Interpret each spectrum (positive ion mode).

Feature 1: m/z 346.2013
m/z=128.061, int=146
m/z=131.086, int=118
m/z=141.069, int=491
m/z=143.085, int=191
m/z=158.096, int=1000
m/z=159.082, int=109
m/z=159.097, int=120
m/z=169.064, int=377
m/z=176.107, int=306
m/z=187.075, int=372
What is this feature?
Composition C20H28NO4+; not identified further. (p = 1.00). It comes off at 225 s.
Peak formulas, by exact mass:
187.075 C12H11O2+
176.107 C11H14NO+
169.064 C12H9O+
158.096 C11H12N+
143.085 C11H11+
141.069 C11H9+
131.086 C10H11+
128.061 C10H8+•

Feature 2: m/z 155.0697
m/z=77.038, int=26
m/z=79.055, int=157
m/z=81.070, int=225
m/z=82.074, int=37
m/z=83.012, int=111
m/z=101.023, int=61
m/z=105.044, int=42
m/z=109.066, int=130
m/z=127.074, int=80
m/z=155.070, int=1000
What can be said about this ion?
Likely formula C8H10O3 ([M+H]+, ion C8H11O3+). Class: Pyrans. (p = 0.98). It comes off at 157 s.
Peak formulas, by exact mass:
155.070 precursor
127.074 C7H11O2+ loss of CO
109.066 C7H9O+ loss of CH2O2
101.023 C4H5O3+ loss of C4H6
83.012 C4H3O2+ loss of C4H8O
81.070 C6H9+ loss of C2H2O3
79.055 C6H7+ loss of C2H4O3
77.038 C6H5+ loss of C2H6O3
Structure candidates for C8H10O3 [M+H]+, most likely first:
4-hydroxy-3,5,6-trimethyl-2H-pyran-2-one, Cc1oc(=O)c(C)c(O)c1C 30%
3-hydroxy-2,5,6-trimethylpyran-4-one, Cc1oc(C)c(O)c(=O)c1C 6%
Marilactone, CCc1cc(O)c(C)c(=O)o1 4%
none of these 60%

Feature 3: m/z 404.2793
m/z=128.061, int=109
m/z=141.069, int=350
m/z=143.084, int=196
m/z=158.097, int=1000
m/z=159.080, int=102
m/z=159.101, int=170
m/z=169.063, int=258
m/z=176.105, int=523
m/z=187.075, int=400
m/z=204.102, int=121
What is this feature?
Tentative composition C24H38NO4+. (p = 0.87). It comes off at 268 s.
Peak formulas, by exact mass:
204.102 C12H14NO2+
187.075 C12H11O2+
176.105 C11H14NO+
169.063 C12H9O+
159.080 C11H11O+
158.097 C11H12N+
141.069 C11H9+
128.061 C10H8+•

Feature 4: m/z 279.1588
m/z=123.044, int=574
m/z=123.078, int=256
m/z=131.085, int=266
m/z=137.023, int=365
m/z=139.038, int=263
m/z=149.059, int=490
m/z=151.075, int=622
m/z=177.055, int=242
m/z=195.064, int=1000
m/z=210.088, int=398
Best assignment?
Composition C16H23O4+; not identified further. (p = 1.00). It comes off at 226 s.
Peak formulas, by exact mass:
210.088 C11H14O4+•
195.064 C10H11O4+ loss of C6H12
177.055 C10H9O3+
151.075 C9H11O2+
149.059 C9H9O2+
139.038 C7H7O3+
137.023 C7H5O3+
131.085 C10H11+

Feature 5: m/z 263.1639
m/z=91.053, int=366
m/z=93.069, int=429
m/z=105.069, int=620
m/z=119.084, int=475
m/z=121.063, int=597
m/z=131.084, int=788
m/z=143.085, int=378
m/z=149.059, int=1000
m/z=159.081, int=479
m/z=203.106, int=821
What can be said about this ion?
Composition C16H23O3+; not identified further. (p = 0.99). It comes off at 208 s.
Peak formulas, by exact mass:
203.106 C13H15O2+ loss of C3H8O
159.081 C11H11O+
149.059 C9H9O2+
143.085 C11H11+
131.084 C10H11+
121.063 C8H9O+
119.084 C9H11+
105.069 C8H9+
93.069 C7H9+
91.053 C7H7+

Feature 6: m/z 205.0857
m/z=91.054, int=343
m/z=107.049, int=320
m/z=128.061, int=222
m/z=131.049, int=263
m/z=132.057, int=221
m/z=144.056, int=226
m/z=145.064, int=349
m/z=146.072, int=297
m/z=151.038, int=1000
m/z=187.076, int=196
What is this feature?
Composition C12H13O3+; not identified further. (p = 1.00). It comes off at 203 s.
Peak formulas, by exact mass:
187.076 C12H11O2+ loss of H2O
151.038 C8H7O3+ loss of C4H6
146.072 C10H10O+•
145.064 C10H9O+ loss of C2H4O2
144.056 C10H8O+•
132.057 C9H8O+•
131.049 C9H7O+ loss of C3H6O2
128.061 C10H8+•
107.049 C7H7O+ loss of C5H6O2
91.054 C7H7+

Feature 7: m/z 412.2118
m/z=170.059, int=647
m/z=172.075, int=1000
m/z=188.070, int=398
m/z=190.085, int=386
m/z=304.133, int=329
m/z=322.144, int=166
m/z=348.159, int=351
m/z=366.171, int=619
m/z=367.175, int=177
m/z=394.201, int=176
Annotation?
Likely formula C24H29NO5 ([M+H]+, ion C24H30NO5+). (p = 0.81). It comes off at 249 s.
Peak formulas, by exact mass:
394.201 C24H28NO4+ loss of H2O
366.171 C22H24NO4+ loss of C2H6O
348.159 C22H22NO3+ loss of C2H8O2
322.144 C20H20NO3+ loss of C4H10O2
190.085 C11H12NO2+
188.070 C11H10NO2+
172.075 C11H10NO+
170.059 C11H8NO+

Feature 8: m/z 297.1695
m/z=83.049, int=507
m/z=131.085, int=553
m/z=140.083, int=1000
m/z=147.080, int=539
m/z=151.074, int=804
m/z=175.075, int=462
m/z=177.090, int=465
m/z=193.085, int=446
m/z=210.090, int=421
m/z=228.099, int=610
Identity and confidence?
Likely formula C16H24O5 ([M+H]+, ion C16H25O5+). (p = 0.92). It comes off at 198 s.
Peak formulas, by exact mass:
228.099 C11H16O5+•
193.085 C11H13O3+
177.090 C11H13O2+
151.074 C9H11O2+
147.080 C10H11O+
131.085 C10H11+
83.049 C5H7O+
Structure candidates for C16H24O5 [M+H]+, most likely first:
Pseudopestalone, CC(C)=CCC1(O)C2=C(CC(O)C1O)C(=O)CC(C)(C)O2 19%
none of these 81%

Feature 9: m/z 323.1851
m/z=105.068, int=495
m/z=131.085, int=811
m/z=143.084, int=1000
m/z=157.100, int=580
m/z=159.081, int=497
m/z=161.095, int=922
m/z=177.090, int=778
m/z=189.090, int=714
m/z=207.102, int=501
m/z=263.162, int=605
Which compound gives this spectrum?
Likely formula C18H26O5 ([M+H]+, ion C18H27O5+). (p = 0.84). It comes off at 230 s.
Peak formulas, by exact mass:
263.162 C16H23O3+ loss of C2H4O2
207.102 C12H15O3+
189.090 C12H13O2+
177.090 C11H13O2+
161.095 C11H13O+
159.081 C11H11O+
157.100 C12H13+
143.084 C11H11+
131.085 C10H11+

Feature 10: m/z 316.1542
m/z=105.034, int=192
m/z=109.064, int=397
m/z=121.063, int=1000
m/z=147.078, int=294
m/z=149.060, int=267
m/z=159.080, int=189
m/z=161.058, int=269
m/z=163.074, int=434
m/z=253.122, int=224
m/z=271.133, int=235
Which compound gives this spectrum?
Composition C18H22NO4+; not identified further. (p = 0.97). It comes off at 191 s.
Peak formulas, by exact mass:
271.133 C17H19O3+ loss of CH3NO
253.122 C17H17O2+ loss of CH5NO2
163.074 C10H11O2+
159.080 C11H11O+
149.060 C9H9O2+
121.063 C8H9O+
109.064 C7H9O+
105.034 C7H5O+

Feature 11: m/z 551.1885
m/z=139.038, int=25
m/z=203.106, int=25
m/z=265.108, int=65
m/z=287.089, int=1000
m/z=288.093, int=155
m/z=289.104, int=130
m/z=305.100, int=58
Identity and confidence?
Composition C28H32NaO10+; not identified further. (p = 0.96). It comes off at 217 s.
Peak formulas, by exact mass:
289.104 C14H18NaO5+
265.108 C14H17O5+

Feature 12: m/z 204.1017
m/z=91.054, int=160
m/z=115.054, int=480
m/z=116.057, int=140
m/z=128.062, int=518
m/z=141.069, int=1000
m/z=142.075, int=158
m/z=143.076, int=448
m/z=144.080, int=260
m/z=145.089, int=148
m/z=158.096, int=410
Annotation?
Composition C12H14NO2+; not identified further. (p = 0.99). It comes off at 222 s.
Peak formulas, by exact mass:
158.096 C11H12N+ loss of CH2O2
145.089 C10H11N+•
144.080 C10H10N+ loss of C2H4O2
141.069 C11H9+ loss of CH5NO2
128.062 C10H8+•
115.054 C9H7+ loss of C3H7NO2
91.054 C7H7+

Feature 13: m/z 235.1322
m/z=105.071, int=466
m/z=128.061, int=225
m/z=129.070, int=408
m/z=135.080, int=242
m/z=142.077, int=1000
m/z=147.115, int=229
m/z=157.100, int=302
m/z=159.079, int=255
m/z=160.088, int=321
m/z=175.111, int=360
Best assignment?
Likely formula C14H18O3 ([M+H]+, ion C14H19O3+). Class: Pyrans. (p = 0.78). It comes off at 286 s.
Peak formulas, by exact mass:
175.111 C12H15O+ loss of C2H4O2
160.088 C11H12O+•
157.100 C12H13+ loss of C2H6O3
147.115 C11H15+ loss of C3H4O3
142.077 C11H10+•
135.080 C9H11O+
129.070 C10H9+
128.061 C10H8+•
105.071 C8H9+
Structure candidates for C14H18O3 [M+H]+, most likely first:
CC=C(C)C=C(C)c1oc(=O)cc(OC)c1C 23%
Phomenin B, CC=C(C)C=C(C)c1cc(OC)c(C)c(=O)o1 10%
none of these 67%

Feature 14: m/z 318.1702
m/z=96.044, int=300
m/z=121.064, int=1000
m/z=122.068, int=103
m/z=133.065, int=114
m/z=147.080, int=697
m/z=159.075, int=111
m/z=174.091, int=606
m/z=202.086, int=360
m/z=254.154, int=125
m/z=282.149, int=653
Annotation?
Composition C18H24NO4+; not identified further. (p = 1.00). It comes off at 205 s.
Peak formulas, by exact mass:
282.149 C18H20NO2+ loss of 2 H2O
254.154 C17H20NO+ loss of CH2O2 + H2O
202.086 C12H12NO2+
174.091 C11H12NO+
147.080 C10H11O+
133.065 C9H9O+
121.064 C8H9O+
96.044 C5H6NO+

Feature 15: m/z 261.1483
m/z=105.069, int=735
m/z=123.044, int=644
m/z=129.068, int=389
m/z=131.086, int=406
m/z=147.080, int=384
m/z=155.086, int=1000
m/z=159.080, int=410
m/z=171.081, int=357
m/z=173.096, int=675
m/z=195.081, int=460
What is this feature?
Composition C16H21O3+; not identified further. (p = 1.00). It comes off at 206 s.
Peak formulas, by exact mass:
195.081 C14H11O+ loss of C2H10O2
173.096 C12H13O+ loss of C4H8O2
171.081 C12H11O+ loss of C4H10O2
159.080 C11H11O+
155.086 C12H11+
147.080 C10H11O+
131.086 C10H11+
105.069 C8H9+

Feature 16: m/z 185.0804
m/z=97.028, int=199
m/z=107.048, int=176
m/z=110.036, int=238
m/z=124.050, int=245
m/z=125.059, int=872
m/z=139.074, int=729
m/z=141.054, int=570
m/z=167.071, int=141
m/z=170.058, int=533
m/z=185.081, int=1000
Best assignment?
Likely formula C9H12O4 ([M+H]+, ion C9H13O4+). (p = 0.99). It comes off at 157 s.
Peak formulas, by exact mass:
185.081 precursor
170.058 C8H10O4+•
167.071 C9H11O3+ loss of H2O
141.054 C7H9O3+ loss of C2H4O
139.074 C8H11O2+ loss of CH2O2
125.059 C7H9O2+ loss of C2H4O2
124.050 C7H8O2+•
110.036 C6H6O2+•
107.048 C7H7O+ loss of C2H6O3
97.028 C5H5O2+ loss of C4H8O2
Structure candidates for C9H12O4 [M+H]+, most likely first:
Pestalotiopyrone B, COc1cc(C(C)O)oc(=O)c1C 26%
COc1cc(=O)oc(C(C)O)c1C (in silico) 6%
none of these 68%

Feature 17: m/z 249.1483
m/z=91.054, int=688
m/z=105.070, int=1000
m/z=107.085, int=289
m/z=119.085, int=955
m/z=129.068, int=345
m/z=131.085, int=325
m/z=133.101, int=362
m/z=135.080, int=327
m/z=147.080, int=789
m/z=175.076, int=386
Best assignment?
Likely formula C15H20O3 ([M+H]+, ion C15H21O3+). (p = 0.70). It comes off at 180 s.
Peak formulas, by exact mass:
175.076 C11H11O2+ loss of C4H10O
147.080 C10H11O+
135.080 C9H11O+
133.101 C10H13+
131.085 C10H11+
119.085 C9H11+
107.085 C8H11+
105.070 C8H9+
91.054 C7H7+

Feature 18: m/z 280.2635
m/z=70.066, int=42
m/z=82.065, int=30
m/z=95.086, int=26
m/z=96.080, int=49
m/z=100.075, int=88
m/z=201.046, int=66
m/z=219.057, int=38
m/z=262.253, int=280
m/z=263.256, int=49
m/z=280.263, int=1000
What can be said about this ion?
Composition C18H34NO+; not identified further. (p = 0.99). It comes off at 244 s.
Peak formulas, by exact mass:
280.263 precursor
262.253 C18H32N+ loss of H2O
100.075 C5H10NO+
96.080 C6H10N+
95.086 C7H11+
82.065 C5H8N+
70.066 C4H8N+

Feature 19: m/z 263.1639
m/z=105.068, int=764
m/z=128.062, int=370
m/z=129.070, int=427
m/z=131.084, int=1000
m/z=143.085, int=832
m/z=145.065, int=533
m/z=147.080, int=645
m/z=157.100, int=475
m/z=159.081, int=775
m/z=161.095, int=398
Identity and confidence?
Composition C16H23O3+; not identified further. (p = 0.99). It comes off at 176 s.
Peak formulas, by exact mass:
161.095 C11H13O+
159.081 C11H11O+
157.100 C12H13+
147.080 C10H11O+
145.065 C10H9O+
143.085 C11H11+
131.084 C10H11+
129.070 C10H9+
128.062 C10H8+•

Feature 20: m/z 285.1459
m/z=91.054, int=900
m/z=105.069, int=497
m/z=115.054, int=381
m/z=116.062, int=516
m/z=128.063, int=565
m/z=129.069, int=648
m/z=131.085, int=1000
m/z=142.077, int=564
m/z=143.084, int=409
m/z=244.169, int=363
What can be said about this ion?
Composition C16H22NaO3+; not identified further. This ion alone may not settle the call. (p = 0.98). It comes off at 235 s.
Peak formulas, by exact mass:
143.084 C11H11+
142.077 C11H10+•
131.085 C10H11+
129.069 C10H9+
128.063 C10H8+•
116.062 C9H8+•
115.054 C9H7+
105.069 C8H9+
91.054 C7H7+

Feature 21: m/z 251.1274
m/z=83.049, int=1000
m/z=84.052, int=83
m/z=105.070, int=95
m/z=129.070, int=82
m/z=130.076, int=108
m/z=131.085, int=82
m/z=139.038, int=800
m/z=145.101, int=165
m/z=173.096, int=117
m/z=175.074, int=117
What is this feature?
Likely formula C14H18O4 ([M+H]+, ion C14H19O4+). (p = 0.95). It comes off at 215 s.
Peak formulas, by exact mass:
175.074 C11H11O2+ loss of C3H8O2
173.096 C12H13O+ loss of C2H6O3
145.101 C11H13+
139.038 C7H7O3+
131.085 C10H11+
129.070 C10H9+
105.070 C8H9+
83.049 C5H7O+

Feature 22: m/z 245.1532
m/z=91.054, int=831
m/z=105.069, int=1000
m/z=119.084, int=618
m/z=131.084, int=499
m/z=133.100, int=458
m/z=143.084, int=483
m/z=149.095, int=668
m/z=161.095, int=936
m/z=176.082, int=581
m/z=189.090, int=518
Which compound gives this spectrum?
Composition C16H21O2+; not identified further. (p = 1.00). It comes off at 195 s.
Peak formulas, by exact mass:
189.090 C12H13O2+ loss of C4H8
176.082 C11H12O2+•
161.095 C11H13O+ loss of C5H8O
149.095 C10H13O+ loss of C6H8O
143.084 C11H11+
133.100 C10H13+
131.084 C10H11+
119.084 C9H11+
105.069 C8H9+
91.054 C7H7+

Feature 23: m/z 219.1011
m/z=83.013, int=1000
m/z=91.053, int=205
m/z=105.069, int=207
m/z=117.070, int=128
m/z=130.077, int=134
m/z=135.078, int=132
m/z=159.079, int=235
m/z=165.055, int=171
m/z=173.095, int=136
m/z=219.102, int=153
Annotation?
Composition C13H15O3+; not identified further. (p = 1.00). It comes off at 265 s.
Peak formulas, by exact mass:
219.102 precursor
173.095 C12H13O+ loss of CH2O2
165.055 C9H9O3+ loss of C4H6
159.079 C11H11O+ loss of C2H4O2
130.077 C10H10+•
117.070 C9H9+
105.069 C8H9+
91.053 C7H7+
83.013 C4H3O2+

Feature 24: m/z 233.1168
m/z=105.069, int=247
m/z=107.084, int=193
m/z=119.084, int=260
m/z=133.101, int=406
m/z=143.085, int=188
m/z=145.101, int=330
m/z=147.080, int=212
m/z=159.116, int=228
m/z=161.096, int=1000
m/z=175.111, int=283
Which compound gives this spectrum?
Composition C14H17O3+; not identified further. (p = 0.99). It comes off at 226 s.
Peak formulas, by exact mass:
175.111 C12H15O+ loss of C2H2O2
161.096 C11H13O+ loss of C3H4O2
159.116 C12H15+ loss of C2H2O3
147.080 C10H11O+ loss of C4H6O2
145.101 C11H13+ loss of C3H4O3
143.085 C11H11+ loss of C3H6O3
133.101 C10H13+
119.084 C9H11+
107.084 C8H11+
105.069 C8H9+

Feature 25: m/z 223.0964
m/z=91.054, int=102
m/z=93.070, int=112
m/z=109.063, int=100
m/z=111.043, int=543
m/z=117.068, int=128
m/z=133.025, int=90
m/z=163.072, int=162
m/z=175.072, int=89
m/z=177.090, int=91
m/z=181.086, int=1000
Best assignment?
Composition C12H15O4+; not identified further. (p = 1.00). It comes off at 211 s.
Peak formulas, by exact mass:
181.086 C10H13O3+ loss of C2H2O
177.090 C11H13O2+ loss of CH2O2
111.043 C6H7O2+
93.070 C7H9+
91.054 C7H7+

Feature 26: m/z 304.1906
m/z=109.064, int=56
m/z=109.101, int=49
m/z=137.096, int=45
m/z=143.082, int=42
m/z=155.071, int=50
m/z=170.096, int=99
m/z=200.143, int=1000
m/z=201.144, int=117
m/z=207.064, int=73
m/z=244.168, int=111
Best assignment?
Composition C18H26NO3+; not identified further. (p = 0.96). It comes off at 237 s.
Peak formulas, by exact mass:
244.168 C16H22NO+ loss of C2H4O2
200.143 C14H18N+
170.096 C12H12N+
155.071 C8H11O3+
137.096 C9H13O+
109.101 C8H13+
109.064 C7H9O+

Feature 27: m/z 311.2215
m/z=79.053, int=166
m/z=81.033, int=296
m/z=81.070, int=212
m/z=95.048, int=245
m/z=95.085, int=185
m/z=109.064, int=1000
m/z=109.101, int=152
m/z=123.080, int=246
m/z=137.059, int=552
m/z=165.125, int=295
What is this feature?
Composition C18H31O4+; not identified further. (p = 0.99). It comes off at 279 s.
Peak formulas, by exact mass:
109.101 C8H13+
109.064 C7H9O+
95.085 C7H11+
95.048 C6H7O+
81.070 C6H9+
81.033 C5H5O+
79.053 C6H7+

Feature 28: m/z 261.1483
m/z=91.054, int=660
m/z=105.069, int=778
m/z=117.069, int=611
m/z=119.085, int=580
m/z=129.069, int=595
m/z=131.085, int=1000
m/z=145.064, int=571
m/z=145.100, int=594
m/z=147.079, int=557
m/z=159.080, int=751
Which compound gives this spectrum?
Composition C16H21O3+; not identified further. (p = 1.00). It comes off at 172 s.
Peak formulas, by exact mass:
159.080 C11H11O+
147.079 C10H11O+
145.100 C11H13+
145.064 C10H9O+
131.085 C10H11+
129.069 C10H9+
119.085 C9H11+
117.069 C9H9+
105.069 C8H9+
91.054 C7H7+

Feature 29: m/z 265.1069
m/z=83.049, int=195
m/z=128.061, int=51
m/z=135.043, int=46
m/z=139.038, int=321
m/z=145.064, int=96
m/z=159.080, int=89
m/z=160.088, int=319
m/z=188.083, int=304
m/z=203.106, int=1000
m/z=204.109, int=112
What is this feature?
Composition C14H17O5+; not identified further. (p = 1.00). It comes off at 213 s.
Peak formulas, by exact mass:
203.106 C13H15O2+ loss of CH2O3
188.083 C12H12O2+•
160.088 C11H12O+•
159.080 C11H11O+
145.064 C10H9O+
139.038 C7H7O3+
135.043 C8H7O2+
83.049 C5H7O+

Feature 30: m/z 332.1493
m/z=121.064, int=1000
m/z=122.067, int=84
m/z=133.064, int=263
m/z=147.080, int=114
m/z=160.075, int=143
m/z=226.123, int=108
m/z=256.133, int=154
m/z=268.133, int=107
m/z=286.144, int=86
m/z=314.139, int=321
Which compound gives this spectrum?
Likely formula C18H21NO5 ([M+H]+, ion C18H22NO5+). (p = 0.84). It comes off at 210 s.
Peak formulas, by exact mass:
314.139 C18H20NO4+ loss of H2O
286.144 C17H20NO3+ loss of CH2O2
268.133 C17H18NO2+ loss of CH2O2 + H2O
256.133 C16H18NO2+ loss of C2H4O3
226.123 C15H16NO+
160.075 C10H10NO+
147.080 C10H11O+
133.064 C9H9O+
121.064 C8H9O+

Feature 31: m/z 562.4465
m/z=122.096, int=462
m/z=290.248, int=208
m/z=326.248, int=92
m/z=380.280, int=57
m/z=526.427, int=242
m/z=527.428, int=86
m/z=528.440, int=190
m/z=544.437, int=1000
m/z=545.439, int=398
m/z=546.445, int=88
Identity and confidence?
Likely formula C34H59NO5 ([M+H]+, ion C34H60NO5+). (p = 0.82). It comes off at 290 s.
Peak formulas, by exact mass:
544.437 C34H58NO4+ loss of H2O
526.427 C34H56NO3+ loss of 2 H2O
380.280 C22H38NO4+
290.248 C19H32NO+
122.096 C8H12N+

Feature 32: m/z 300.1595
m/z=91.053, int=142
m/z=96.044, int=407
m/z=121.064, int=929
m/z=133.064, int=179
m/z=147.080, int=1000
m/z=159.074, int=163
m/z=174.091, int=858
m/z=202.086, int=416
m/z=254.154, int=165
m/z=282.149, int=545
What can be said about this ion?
Likely formula C18H21NO3 ([M+H]+, ion C18H22NO3+). (p = 0.84). It comes off at 205 s.
Peak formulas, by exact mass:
282.149 C18H20NO2+ loss of H2O
254.154 C17H20NO+ loss of CH2O2
202.086 C12H12NO2+ loss of C6H10O
174.091 C11H12NO+
147.080 C10H11O+
133.064 C9H9O+
121.064 C8H9O+
96.044 C5H6NO+
91.053 C7H7+

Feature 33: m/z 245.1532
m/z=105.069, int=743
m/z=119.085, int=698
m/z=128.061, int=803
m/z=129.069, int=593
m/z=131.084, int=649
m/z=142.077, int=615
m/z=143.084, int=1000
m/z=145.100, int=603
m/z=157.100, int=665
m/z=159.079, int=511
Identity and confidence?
Composition C16H21O2+; not identified further. (p = 0.99). It comes off at 236 s.
Peak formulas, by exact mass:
159.079 C11H11O+ loss of C5H10O
157.100 C12H13+ loss of C4H8O2
145.100 C11H13+
143.084 C11H11+
142.077 C11H10+•
131.084 C10H11+
129.069 C10H9+
128.061 C10H8+•
119.085 C9H11+
105.069 C8H9+

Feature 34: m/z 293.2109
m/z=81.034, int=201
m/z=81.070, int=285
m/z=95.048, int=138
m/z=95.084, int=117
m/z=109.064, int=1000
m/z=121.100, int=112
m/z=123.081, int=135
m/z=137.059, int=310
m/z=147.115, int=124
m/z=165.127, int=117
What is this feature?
Composition C18H29O3+; not identified further. (p = 0.99). It comes off at 279 s.
Peak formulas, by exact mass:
165.127 C11H17O+
147.115 C11H15+
121.100 C9H13+
109.064 C7H9O+
95.084 C7H11+
95.048 C6H7O+
81.070 C6H9+
81.034 C5H5O+

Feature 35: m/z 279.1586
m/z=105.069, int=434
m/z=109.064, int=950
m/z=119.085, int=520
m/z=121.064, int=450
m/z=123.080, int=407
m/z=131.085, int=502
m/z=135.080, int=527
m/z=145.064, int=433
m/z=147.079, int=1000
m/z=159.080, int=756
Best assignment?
Likely formula C16H22O4 ([M+H]+, ion C16H23O4+). (p = 0.92). It comes off at 181 s.
Peak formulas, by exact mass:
159.080 C11H11O+
147.079 C10H11O+
145.064 C10H9O+
135.080 C9H11O+
131.085 C10H11+
121.064 C8H9O+
119.085 C9H11+
109.064 C7H9O+
105.069 C8H9+

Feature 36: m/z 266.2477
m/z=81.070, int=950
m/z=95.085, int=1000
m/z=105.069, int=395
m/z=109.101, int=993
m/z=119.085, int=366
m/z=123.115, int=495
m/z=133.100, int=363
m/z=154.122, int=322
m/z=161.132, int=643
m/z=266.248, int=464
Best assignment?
Composition C17H32NO+; not identified further. (p = 0.97). It comes off at 247 s.
Peak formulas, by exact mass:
266.248 precursor
154.122 C9H16NO+
133.100 C10H13+
123.115 C9H15+
119.085 C9H11+
109.101 C8H13+
105.069 C8H9+
95.085 C7H11+
81.070 C6H9+

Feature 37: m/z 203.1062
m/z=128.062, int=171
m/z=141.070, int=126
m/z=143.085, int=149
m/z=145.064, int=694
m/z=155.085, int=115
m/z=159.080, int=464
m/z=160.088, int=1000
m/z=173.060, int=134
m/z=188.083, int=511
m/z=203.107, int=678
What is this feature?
Composition C13H15O2+; not identified further. (p = 1.00). It comes off at 217 s.
Peak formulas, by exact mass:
203.107 precursor
188.083 C12H12O2+•
173.060 C11H9O2+ loss of C2H6
160.088 C11H12O+•
159.080 C11H11O+ loss of C2H4O
155.085 C12H11+ loss of CH4O2
145.064 C10H9O+ loss of C3H6O
143.085 C11H11+ loss of C2H4O2
141.070 C11H9+ loss of C2H6O2
128.062 C10H8+•
Structure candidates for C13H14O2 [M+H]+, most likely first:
2,3,5,7-tetramethylchromen-4-one, Cc1cc(C)c2c(=O)c(C)c(C)oc2c1 15%
2,3,6,7-tetramethylchromen-4-one, Cc1cc2oc(C)c(C)c(=O)c2cc1C 9%
none of these 76%

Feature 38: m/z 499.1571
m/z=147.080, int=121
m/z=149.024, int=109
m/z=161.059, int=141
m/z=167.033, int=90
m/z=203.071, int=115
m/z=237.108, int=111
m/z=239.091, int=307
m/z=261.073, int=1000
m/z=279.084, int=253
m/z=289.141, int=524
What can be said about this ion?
Unassigned. It comes off at 178 s.

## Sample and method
Sample origin: Westerdykella centenaria
Acquired on: impact HD
Preparation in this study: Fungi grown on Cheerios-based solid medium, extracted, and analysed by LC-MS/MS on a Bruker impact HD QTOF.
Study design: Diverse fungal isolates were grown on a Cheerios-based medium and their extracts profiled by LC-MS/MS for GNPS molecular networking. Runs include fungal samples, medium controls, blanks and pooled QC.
Material: fungal culture extract
Medium: Cheerios-based medium
Dataset: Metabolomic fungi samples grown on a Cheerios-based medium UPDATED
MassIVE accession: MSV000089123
